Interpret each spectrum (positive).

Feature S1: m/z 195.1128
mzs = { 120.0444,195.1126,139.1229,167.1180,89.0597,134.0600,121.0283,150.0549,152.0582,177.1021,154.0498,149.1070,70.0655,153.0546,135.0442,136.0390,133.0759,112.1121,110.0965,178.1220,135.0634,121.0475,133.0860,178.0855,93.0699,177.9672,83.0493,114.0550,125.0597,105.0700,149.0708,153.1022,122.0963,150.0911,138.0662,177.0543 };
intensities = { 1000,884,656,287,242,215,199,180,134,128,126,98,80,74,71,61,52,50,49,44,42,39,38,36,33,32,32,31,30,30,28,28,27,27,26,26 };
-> C10H15N2O2+; most likely C10H14N2O2 as [M+H]+. No structure assigned. It comes off at 68 s.
Structure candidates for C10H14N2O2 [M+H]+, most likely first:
O=C1C2CCCN2C(=O)C2CCCN12 (0.11)
not listed (0.89)
Fragment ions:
70.0655 C4H8N+ loss of C6H7NO2
110.0965 C7H12N+ loss of C3H3NO2
112.1121 C7H14N+ loss of C3HNO2
120.0444 C7H6NO+ loss of C3H9NO
121.0283 C7H5O2+ loss of C3H10N2
133.0759 C8H9N2+ loss of C2H6O2
134.0600 C8H8NO+ loss of C2H7NO
135.0442 C8H7O2+ loss of C2H8N2
136.0390 C7H6NO2+ loss of C3H9N
139.1229 C8H15N2+ loss of C2O2
149.1070 C9H13N2+ loss of CH2O2
150.0549 C8H8NO2+ loss of C2H7N
152.0582 C7H8N2O2+•
167.1180 C9H15N2O+ loss of CO
177.1021 C10H13N2O+ loss of H2O
195.1126 C10H15N2O2+ (precursor)

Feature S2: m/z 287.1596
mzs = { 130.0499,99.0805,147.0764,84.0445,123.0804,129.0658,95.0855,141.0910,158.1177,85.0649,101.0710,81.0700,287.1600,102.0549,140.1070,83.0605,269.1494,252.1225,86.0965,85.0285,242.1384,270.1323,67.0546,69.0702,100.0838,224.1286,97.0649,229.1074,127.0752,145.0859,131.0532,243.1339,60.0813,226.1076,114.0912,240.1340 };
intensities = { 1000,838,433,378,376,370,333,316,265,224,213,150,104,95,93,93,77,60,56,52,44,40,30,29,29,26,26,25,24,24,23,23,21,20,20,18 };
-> Ion formula C13H23N2O5+; adduct and structure open. It comes off at 70 s.
Fragment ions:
81.0700 C6H9+
83.0605 C4H7N2+
84.0445 C4H6NO+
85.0285 C4H5O2+
85.0649 C5H9O+
86.0965 C5H12N+
95.0855 C7H11+ loss of C6H12N2O5
99.0805 C6H11O+ loss of C7H12N2O4
101.0710 C4H9N2O+ loss of C9H14O4
102.0549 C4H8NO2+ loss of C9H15NO3
123.0804 C8H11O+ loss of C5H12N2O4
129.0658 C5H9N2O2+ loss of C8H14O3
130.0499 C5H8NO3+ loss of C8H15NO2
140.1070 C8H14NO+ loss of C5H9NO4
141.0910 C8H13O2+ loss of C5H10N2O3
147.0764 C5H11N2O3+ loss of C8H12O2
158.1177 C8H16NO2+ loss of C5H7NO3
242.1384 C12H20NO4+ loss of CH3NO
252.1225 C13H18NO4+ loss of H2O + NH3
269.1494 C13H21N2O4+ loss of H2O
287.1600 C13H23N2O5+ (precursor)

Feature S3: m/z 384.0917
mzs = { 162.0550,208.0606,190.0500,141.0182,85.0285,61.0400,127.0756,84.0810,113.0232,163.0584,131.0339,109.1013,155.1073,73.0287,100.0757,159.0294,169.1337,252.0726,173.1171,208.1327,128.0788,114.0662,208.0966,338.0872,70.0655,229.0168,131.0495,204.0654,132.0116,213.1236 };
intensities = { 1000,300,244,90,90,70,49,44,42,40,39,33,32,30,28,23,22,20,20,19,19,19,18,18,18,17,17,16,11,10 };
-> Ion formula C16H18NO10+; adduct and structure open. It comes off at 70 s.
Fragment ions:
84.0810 C5H10N+
85.0285 C4H5O2+
113.0232 C5H5O3+
127.0756 C7H11O2+
141.0182 C6H5O4+
162.0550 C9H8NO2+
190.0500 C10H8NO3+ loss of C6H10O7
208.0606 C10H10NO4+ loss of C6H8O6

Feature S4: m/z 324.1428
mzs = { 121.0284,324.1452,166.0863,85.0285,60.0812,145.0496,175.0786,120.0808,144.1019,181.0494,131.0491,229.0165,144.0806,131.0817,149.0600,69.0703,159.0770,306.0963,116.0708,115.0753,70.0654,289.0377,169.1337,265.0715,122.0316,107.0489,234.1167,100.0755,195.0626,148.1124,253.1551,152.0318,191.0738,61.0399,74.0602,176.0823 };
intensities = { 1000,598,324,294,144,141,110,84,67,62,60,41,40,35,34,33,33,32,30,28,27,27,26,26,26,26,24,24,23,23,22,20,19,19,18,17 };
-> Ion formula C16H22NO6+; adduct and structure open. It comes off at 70 s.
Fragment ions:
60.0812 C3H10N+
85.0285 C4H5O2+
120.0808 C8H10N+
121.0284 C7H5O2+
131.0491 C9H7O+ loss of C7H15NO5
144.1019 C7H14NO2+ loss of C9H8O4
145.0496 C6H9O4+ loss of C10H13NO2
166.0863 C9H12NO2+ loss of C7H10O4
181.0494 C9H9O4+ loss of C7H13NO2
324.1452 C16H22NO6+ (precursor)

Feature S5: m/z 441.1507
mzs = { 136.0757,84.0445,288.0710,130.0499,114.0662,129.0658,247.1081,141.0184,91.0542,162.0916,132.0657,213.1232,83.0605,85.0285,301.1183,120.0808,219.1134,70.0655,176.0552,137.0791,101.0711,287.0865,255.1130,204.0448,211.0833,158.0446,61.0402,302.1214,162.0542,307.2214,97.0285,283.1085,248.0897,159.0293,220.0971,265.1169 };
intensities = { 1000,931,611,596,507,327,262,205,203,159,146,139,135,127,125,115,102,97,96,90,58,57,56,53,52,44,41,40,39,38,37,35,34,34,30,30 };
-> C19H25N2O10+; most likely C19H24N2O10 as [M+H]+. No structure assigned. It comes off at 71 s.
Structure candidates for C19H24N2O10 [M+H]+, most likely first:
NC(=O)CCC(NC(=O)Cc1ccccc1)C(=O)OC1OC(C(=O)O)C(O)C(O)C1O (in silico) (0.10)
not listed (0.90)
Fragment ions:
70.0655 C4H8N+
83.0605 C4H7N2+
84.0445 C4H6NO+
85.0285 C4H5O2+
91.0542 C7H7+
101.0711 C4H9N2O+
120.0808 C8H10N+
129.0658 C5H9N2O2+
130.0499 C5H8NO3+
132.0657 C5H10NO3+
136.0757 C8H10NO+
141.0184 C6H5O4+
158.0446 C6H8NO4+
162.0916 C10H12NO+
176.0552 C6H10NO5+
213.1232 C10H17N2O3+
219.1134 C12H15N2O2+
247.1081 C13H15N2O3+ loss of C6H10O7
255.1130 C15H15N2O2+ loss of C4H10O8
287.0865 C11H15N2O7+ loss of C8H10O3
288.0710 C11H14NO8+ loss of C8H11NO2
301.1183 C16H17N2O4+ loss of C3H8O6

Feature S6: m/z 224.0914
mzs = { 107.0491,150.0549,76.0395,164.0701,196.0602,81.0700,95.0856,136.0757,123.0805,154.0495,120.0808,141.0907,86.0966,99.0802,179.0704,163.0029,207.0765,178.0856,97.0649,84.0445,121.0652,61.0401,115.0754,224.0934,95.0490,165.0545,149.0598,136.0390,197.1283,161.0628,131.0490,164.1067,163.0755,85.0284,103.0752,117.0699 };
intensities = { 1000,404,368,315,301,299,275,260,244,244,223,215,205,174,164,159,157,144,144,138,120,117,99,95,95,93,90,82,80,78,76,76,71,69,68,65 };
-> C11H14NO4+; most likely C11H13NO4 as [M+H]+. No structure assigned. Likely class: Carboxylic acids and derivatives. It comes off at 71 s.
Structure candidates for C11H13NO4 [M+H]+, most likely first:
2-[3-(4-hydroxyphenyl)propanoylamino]acetic acid, O=C(O)CNC(=O)CCc1ccc(O)cc1 (0.44)
not listed (0.56)
Fragment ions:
76.0395 C2H6NO2+ loss of C9H8O2
81.0700 C6H9+ loss of C5H5NO4
84.0445 C4H6NO+ loss of C7H8O3
85.0284 C4H5O2+ loss of C7H9NO2
95.0490 C6H7O+ loss of C5H7NO3
95.0856 C7H11+ loss of C4H3NO4
97.0649 C6H9O+ loss of C5H5NO3
99.0802 C6H11O+ loss of C5H3NO3
103.0752 C5H11O2+ loss of C6H3NO2
107.0491 C7H7O+ loss of C4H7NO3
115.0754 C6H11O2+ loss of C5H3NO2
117.0699 C9H9+ loss of C2H5NO4
120.0808 C8H10N+ loss of C3H4O4
121.0652 C8H9O+ loss of C3H5NO3
123.0805 C8H11O+ loss of C3H3NO3
131.0490 C9H7O+ loss of C2H7NO3
136.0390 C7H6NO2+ loss of C4H8O2
136.0757 C8H10NO+ loss of C3H4O3
141.0907 C8H13O2+ loss of C3HNO2
149.0598 C9H9O2+ loss of C2H5NO2
150.0549 C8H8NO2+ loss of C3H6O2
154.0495 C7H8NO3+ loss of C4H6O
163.0755 C10H11O2+ loss of CH3NO2
164.0701 C9H10NO2+ loss of C2H4O2
165.0545 C9H9O3+ loss of C2H5NO
178.0856 C10H12NO2+ loss of CH2O2
179.0704 C10H11O3+ loss of CH3NO
196.0602 C9H10NO4+ loss of C2H4
224.0934 C11H14NO4+ (precursor)

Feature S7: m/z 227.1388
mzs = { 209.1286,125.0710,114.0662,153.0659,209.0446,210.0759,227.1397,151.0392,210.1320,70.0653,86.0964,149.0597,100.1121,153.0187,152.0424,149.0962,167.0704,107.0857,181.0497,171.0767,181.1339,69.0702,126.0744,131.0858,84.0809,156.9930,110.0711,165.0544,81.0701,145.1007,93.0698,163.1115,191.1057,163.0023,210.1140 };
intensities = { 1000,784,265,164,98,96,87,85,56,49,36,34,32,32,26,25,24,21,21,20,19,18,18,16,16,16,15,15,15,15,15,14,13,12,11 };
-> C11H19N2O3+; most likely C11H18N2O3 as [M+H]+. No structure assigned. It comes off at 72 s.
Structure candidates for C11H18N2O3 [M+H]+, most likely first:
cyclo(2-Hydroxy-Pro-Leu), CC(C)CC1NC(=O)C2(O)CCCN2C1=O (0.07)
Cyclo-(L-Pro-4-OH-Leu), CC(C)(O)CC1NC(=O)C2CCCN2C1=O (0.06)
not listed (0.87)
Fragment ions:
70.0653 C4H8N+ loss of C7H11NO3
125.0710 C6H9N2O+ loss of C5H10O2
153.0659 C7H9N2O2+ loss of C4H10O
209.1286 C11H17N2O2+ loss of H2O
227.1397 C11H19N2O3+ (precursor)

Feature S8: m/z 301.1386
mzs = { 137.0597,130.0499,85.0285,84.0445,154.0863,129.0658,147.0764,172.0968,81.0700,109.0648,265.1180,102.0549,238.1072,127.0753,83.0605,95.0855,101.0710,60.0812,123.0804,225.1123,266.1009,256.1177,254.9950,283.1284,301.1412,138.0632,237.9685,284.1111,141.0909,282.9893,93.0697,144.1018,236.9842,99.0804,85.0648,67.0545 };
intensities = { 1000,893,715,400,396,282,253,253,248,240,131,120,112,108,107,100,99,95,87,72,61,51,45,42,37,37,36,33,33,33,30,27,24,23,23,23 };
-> C13H21N2O6+; most likely C13H20N2O6 as [M+H]+. No structure assigned. It comes off at 74 s.
Fragment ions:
60.0812 C3H10N+
81.0700 C6H9+
83.0605 C4H7N2+
84.0445 C4H6NO+
85.0285 C4H5O2+
95.0855 C7H11+
101.0710 C4H9N2O+
102.0549 C4H8NO2+ loss of C9H13NO4
109.0648 C7H9O+ loss of C6H12N2O5
123.0804 C8H11O+ loss of C5H10N2O5
127.0753 C7H11O2+ loss of C6H10N2O4
129.0658 C5H9N2O2+ loss of C8H12O4
130.0499 C5H8NO3+ loss of C8H13NO3
137.0597 C8H9O2+ loss of C5H12N2O4
147.0764 C5H11N2O3+ loss of C8H10O3
154.0863 C8H12NO2+ loss of C5H9NO4
172.0968 C8H14NO3+ loss of C5H7NO3
225.1123 C12H17O4+ loss of CH4N2O2
238.1072 C12H16NO4+ loss of CH5NO2
256.1177 C12H18NO5+ loss of CH3NO
265.1180 C13H17N2O4+ loss of 2 H2O
283.1284 C13H19N2O5+ loss of H2O
301.1412 C13H21N2O6+ (precursor)

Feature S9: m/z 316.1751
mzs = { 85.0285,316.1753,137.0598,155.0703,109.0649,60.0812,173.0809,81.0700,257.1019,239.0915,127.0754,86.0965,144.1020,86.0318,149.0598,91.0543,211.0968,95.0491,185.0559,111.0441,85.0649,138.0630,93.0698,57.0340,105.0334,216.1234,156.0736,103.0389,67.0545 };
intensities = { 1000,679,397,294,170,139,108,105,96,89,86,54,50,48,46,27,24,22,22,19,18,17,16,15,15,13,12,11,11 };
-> acylcarnitine; CAR 8:2;O2; C15H25NO6; [M+H]+. Only the carbons, unsaturation and extra oxygens of the chain are known. It comes off at 74 s.
Fragment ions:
60.0812 C3H10N+
81.0700 C6H9+
85.0285 C4H5O2+
86.0965 C5H12N+
109.0649 C7H9O+
127.0754 C7H11O2+ loss of C8H15NO4
137.0598 C8H9O2+ loss of C7H17NO4
144.1020 C7H14NO2+ loss of C8H12O4
149.0598 C9H9O2+ loss of C6H17NO4
155.0703 C8H11O3+ loss of C7H15NO3
173.0809 C8H13O4+ loss of C7H13NO2
239.0915 C12H15O5+ loss of C3H11NO
257.1019 C12H17O6+ loss of C3H9N
316.1753 C15H26NO6+ (precursor)

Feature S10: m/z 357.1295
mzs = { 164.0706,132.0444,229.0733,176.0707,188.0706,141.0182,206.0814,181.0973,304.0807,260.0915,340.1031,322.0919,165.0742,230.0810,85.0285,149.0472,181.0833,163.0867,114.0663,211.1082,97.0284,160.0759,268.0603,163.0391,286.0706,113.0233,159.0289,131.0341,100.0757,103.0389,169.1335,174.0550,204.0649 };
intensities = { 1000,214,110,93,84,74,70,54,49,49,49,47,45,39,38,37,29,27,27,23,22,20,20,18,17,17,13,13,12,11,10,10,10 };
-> C15H21N2O8+; most likely C15H17NO8 as [M+NH4]+. No structure assigned. It comes off at 75 s.
Structure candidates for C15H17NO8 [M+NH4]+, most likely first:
6-Hydroxy-5-methoxyindole glucuronide, COc1cc2cc[nH]c2cc1OC1OC(C(=O)O)C(O)C(O)C1O (0.11)
5-Hydroxy-6-methoxyindole glucuronide, COc1cc2[nH]ccc2cc1OC1OC(C(=O)O)C(O)C(O)C1O (0.04)
not listed (0.85)
Fragment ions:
132.0444 C8H6NO+
141.0182 C6H5O4+
164.0706 C9H10NO2+ loss of C6H11NO6
176.0707 C10H10NO2+ loss of C5H11NO6
181.0973 C9H13N2O2+ loss of C6H8O6
188.0706 C11H10NO2+ loss of C4H11NO6
206.0814 C11H12NO3+ loss of C4H9NO5
229.0733 C13H11NO3+•
260.0915 C14H14NO4+ loss of CH7NO4
304.0807 C15H14NO6+ loss of 2 H2O + NH3
322.0919 C15H16NO7+ loss of H2O + NH3
340.1031 C15H18NO8+ loss of NH3

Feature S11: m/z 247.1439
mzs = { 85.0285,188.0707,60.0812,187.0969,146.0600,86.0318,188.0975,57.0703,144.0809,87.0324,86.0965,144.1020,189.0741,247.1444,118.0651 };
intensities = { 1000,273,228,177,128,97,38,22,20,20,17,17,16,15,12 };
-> Ion formula C14H19N2O2+; adduct and structure open. It comes off at 76 s.
Fragment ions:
60.0812 C3H10N+ loss of C11H9NO2
85.0285 C4H5O2+ loss of C10H14N2
146.0600 C9H8NO+ loss of C5H11NO
188.0707 C11H10NO2+ loss of C3H9N
247.1444 C14H19N2O2+ (precursor)

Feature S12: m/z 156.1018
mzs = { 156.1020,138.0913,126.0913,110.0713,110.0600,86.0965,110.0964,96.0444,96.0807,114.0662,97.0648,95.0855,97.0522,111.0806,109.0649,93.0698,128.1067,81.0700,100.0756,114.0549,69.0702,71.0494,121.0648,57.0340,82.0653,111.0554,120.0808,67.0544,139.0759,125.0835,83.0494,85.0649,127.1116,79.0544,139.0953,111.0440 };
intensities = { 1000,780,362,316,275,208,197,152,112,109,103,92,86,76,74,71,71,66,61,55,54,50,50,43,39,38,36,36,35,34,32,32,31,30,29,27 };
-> Ion formula C8H14NO2+; adduct and structure open. It comes off at 77 s.
Fragment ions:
57.0340 C3H5O+ loss of C5H9NO
67.0544 C5H7+ loss of C3H7NO2
69.0702 C5H9+ loss of C3H5NO2
71.0494 C4H7O+ loss of C4H7NO
81.0700 C6H9+ loss of C2H5NO2
82.0653 C5H8N+ loss of C3H6O2
83.0494 C5H7O+ loss of C3H7NO
85.0649 C5H9O+ loss of C3H5NO
86.0965 C5H12N+ loss of C3H2O2
93.0698 C7H9+ loss of CH5NO2
95.0855 C7H11+ loss of CH3NO2
96.0444 C5H6NO+ loss of C3H8O
96.0807 C6H10N+ loss of C2H4O2
97.0648 C6H9O+ loss of C2H5NO
100.0756 C5H10NO+ loss of C3H4O
109.0649 C7H9O+ loss of CH5NO
110.0600 C6H8NO+ loss of C2H6O
110.0964 C7H12N+ loss of CH2O2
111.0806 C7H11O+ loss of CH3NO
114.0549 C5H8NO2+ loss of C3H6
120.0808 C8H10N+ loss of 2 H2O
121.0648 C8H9O+ loss of H2O + NH3
126.0913 C7H12NO+ loss of CH2O
128.1067 C7H14NO+ loss of CO
138.0913 C8H12NO+ loss of H2O
139.0759 C8H11O2+ loss of NH3
156.1020 C8H14NO2+ (precursor)

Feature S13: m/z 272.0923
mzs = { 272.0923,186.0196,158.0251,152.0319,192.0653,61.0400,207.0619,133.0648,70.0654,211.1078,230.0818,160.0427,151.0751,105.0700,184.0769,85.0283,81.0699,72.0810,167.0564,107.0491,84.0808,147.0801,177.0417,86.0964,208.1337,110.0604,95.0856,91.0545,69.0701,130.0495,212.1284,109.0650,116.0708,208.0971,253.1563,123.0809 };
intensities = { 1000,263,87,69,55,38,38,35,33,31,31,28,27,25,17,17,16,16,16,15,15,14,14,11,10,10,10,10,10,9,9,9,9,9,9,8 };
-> C10H19NNaO4S+; most likely C10H19NO4S as [M+Na]+. No structure assigned. It comes off at 77 s.
Structure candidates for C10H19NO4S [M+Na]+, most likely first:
N-acetylfelinine*, CC(=O)NC(CSC(C)(C)CCO)C(=O)O (0.29)
not listed (0.71)
Fragment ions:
70.0654 C4H8N+
72.0810 C4H10N+
81.0699 C6H9+ loss of C4H10NNaO4S
84.0808 C5H10N+ loss of C5H9NaO4S
85.0283 C4H5O2+ loss of C6H14NNaO2S
86.0964 C5H12N+ loss of C5H7NaO4S
105.0700 C8H9+ loss of C2H10NNaO4S
107.0491 C7H7O+ loss of C3H12NNaO3S
133.0648 C9H9O+ loss of CH10NNaO3S
147.0801 C10H11O+ loss of H8NNaO3S
151.0751 C9H11O2+ loss of CH8NNaO2S
152.0319 C5H7NNaO3+ loss of C5H12OS
158.0251 C4H9NNaO2S+ loss of C6H10O2
160.0427 C6H10NO2S+ loss of C4H9NaO2
184.0769 C7H15NNaOS+ loss of C3H4O3
186.0196 C5H9NNaO3S+ loss of C5H10O
230.0818 C8H17NNaO3S+ loss of C2H2O
272.0923 C10H19NNaO4S+ (precursor)

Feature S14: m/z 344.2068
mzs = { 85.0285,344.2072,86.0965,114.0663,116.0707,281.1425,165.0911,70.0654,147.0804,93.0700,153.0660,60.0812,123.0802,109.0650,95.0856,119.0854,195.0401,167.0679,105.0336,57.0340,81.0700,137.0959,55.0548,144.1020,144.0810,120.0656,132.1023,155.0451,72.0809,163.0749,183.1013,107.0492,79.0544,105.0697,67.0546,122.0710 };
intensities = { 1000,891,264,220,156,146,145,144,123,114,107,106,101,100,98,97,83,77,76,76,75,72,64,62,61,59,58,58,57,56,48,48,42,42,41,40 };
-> Lipid: CAR 10:2;O2 (C17H29NO6, [M+H]+). Only the carbons, unsaturation and extra oxygens of the chain are known. It comes off at 77 s.
Fragment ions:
55.0548 C4H7+
57.0340 C3H5O+
60.0812 C3H10N+
67.0546 C5H7+
70.0654 C4H8N+
72.0809 C4H10N+
79.0544 C6H7+
81.0700 C6H9+
85.0285 C4H5O2+
86.0965 C5H12N+
93.0700 C7H9+
95.0856 C7H11+
105.0336 C7H5O+
105.0697 C8H9+
107.0492 C7H7O+
109.0650 C7H9O+
116.0707 C5H10NO2+
119.0854 C9H11+
120.0656 C4H10NO3+
123.0802 C8H11O+
132.1023 C6H14NO2+
137.0959 C9H13O+
144.0810 C10H10N+
144.1020 C7H14NO2+
147.0804 C10H11O+ loss of C7H19NO5
163.0749 C10H11O2+ loss of C7H19NO4
165.0911 C10H13O2+ loss of C7H17NO4
183.1013 C10H15O3+ loss of C7H15NO3
344.2072 C17H30NO6+ (precursor)

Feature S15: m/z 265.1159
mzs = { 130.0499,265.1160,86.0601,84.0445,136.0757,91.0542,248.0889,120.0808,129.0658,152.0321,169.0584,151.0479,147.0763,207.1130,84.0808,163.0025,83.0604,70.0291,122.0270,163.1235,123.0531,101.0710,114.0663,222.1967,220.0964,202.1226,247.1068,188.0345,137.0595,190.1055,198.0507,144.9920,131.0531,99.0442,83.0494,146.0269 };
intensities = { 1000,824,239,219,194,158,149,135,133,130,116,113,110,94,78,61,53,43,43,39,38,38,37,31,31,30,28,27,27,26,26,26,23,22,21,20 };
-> Ion formula C11H18N2NaO4+; adduct and structure open. This ion alone may not settle the call. It comes off at 79 s.
Fragment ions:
70.0291 C3H4NO+ loss of C8H14NNaO3
83.0604 C4H7N2+ loss of C7H11NaO4
84.0445 C4H6NO+ loss of C7H12NNaO3
84.0808 C5H10N+ loss of C6H8NNaO4
86.0601 C4H8NO+ loss of C7H10NNaO3
91.0542 C7H7+ loss of C4H11N2NaO4
120.0808 C8H10N+ loss of C3H8NNaO4
129.0658 C5H9N2O2+ loss of C6H9NaO2
130.0499 C5H8NO3+ loss of C6H10NNaO
136.0757 C8H10NO+ loss of C3H8NNaO3
147.0763 C5H11N2O3+ loss of C6H7NaO
151.0479 C5H8N2NaO2+ loss of C6H10O2
152.0321 C5H7NNaO3+ loss of C6H11NO
169.0584 C5H10N2NaO3+ loss of C6H8O
207.1130 C11H15N2O2+ loss of H3NaO2
248.0889 C11H15NNaO4+ loss of NH3
265.1160 C11H18N2NaO4+ (precursor)

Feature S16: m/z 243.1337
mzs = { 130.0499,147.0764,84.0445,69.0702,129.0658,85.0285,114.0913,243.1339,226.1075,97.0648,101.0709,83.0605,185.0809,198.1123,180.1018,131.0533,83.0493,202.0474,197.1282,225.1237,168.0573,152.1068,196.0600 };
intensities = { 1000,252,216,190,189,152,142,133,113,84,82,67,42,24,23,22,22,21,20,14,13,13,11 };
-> Ion formula C11H19N2O4+; adduct and structure open. It comes off at 80 s.
Fragment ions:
69.0702 C5H9+ loss of C6H10N2O4
83.0605 C4H7N2+ loss of C7H12O4
84.0445 C4H6NO+ loss of C7H13NO3
85.0285 C4H5O2+ loss of C7H14N2O2
97.0648 C6H9O+ loss of C5H10N2O3
101.0709 C4H9N2O+ loss of C7H10O3
114.0913 C6H12NO+ loss of C5H7NO3
129.0658 C5H9N2O2+ loss of C6H10O2
130.0499 C5H8NO3+ loss of C6H11NO
147.0764 C5H11N2O3+ loss of C6H8O
185.0809 C9H13O4+ loss of C2H6N2
226.1075 C11H16NO4+ loss of NH3
243.1339 C11H19N2O4+ (precursor)

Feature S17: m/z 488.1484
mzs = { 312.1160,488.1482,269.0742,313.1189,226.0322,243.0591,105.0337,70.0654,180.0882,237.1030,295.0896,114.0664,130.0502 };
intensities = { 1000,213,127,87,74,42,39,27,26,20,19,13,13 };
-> C23H26N3O7S+; most likely C23H25N3O7S as [M+H]+. No structure assigned. Likely class: Benzothiazepines. It comes off at 81 s.
Structure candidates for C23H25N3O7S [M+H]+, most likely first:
O=C(O)C1OC(Oc2ccc3c(c2)Sc2ccccc2C(N2CCNCC2)=N3)C(O)C(O)C1O (in silico) (0.23)
not listed (0.77)
Fragment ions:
226.0322 C13H8NOS+
243.0591 C13H11N2OS+
269.0742 C15H13N2OS+
312.1160 C17H18N3OS+ loss of C6H8O6
488.1482 C23H26N3O7S+ (precursor)

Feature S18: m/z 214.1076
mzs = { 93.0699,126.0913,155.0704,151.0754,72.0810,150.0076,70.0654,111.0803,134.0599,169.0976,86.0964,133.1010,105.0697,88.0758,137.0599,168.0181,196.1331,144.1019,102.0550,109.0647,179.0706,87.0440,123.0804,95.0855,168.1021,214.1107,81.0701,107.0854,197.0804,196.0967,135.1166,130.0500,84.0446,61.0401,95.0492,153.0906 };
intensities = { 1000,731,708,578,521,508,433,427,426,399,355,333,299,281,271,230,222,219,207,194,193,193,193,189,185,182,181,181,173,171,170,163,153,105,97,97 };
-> C10H16NO4+; most likely C10H15NO4 as [M+H]+. No structure assigned. It comes off at 83 s.
Fragment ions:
70.0654 C4H8N+ loss of C6H8O4
72.0810 C4H10N+ loss of C6H6O4
81.0701 C6H9+ loss of C4H7NO4
84.0446 C4H6NO+ loss of C6H10O3
86.0964 C5H12N+ loss of C5H4O4
87.0440 C4H7O2+ loss of C6H9NO2
88.0758 C4H10NO+ loss of C6H6O3
93.0699 C7H9+ loss of C3H7NO4
95.0492 C6H7O+ loss of C4H9NO3
95.0855 C7H11+ loss of C3H5NO4
102.0550 C4H8NO2+ loss of C6H8O2
105.0697 C8H9+ loss of C2H7NO4
107.0854 C8H11+ loss of C2H5NO4
109.0647 C7H9O+ loss of C3H7NO3
111.0803 C7H11O+ loss of C3H5NO3
123.0804 C8H11O+ loss of C2H5NO3
126.0913 C7H12NO+ loss of C3H4O3
130.0500 C5H8NO3+ loss of C5H8O
134.0599 C8H8NO+ loss of C2H8O3
137.0599 C8H9O2+ loss of C2H7NO2
144.1019 C7H14NO2+ loss of C3H2O2
151.0754 C9H11O2+ loss of CH5NO2
153.0906 C9H13O2+ loss of CH3NO2
155.0704 C8H11O3+ loss of C2H5NO
168.1021 C9H14NO2+ loss of CH2O2
179.0706 C10H11O3+ loss of H2O + NH3
196.0967 C10H14NO3+ loss of H2O
197.0804 C10H13O4+ loss of NH3

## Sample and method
Source: Homo sapiens
MS platform: Q Exactive
Material: urine
Method: C18 RP-UHPLC, positive mode, Q Exactive
Study: IIN - Seed Urine Data
Tags: Urine, Diabetes, Human
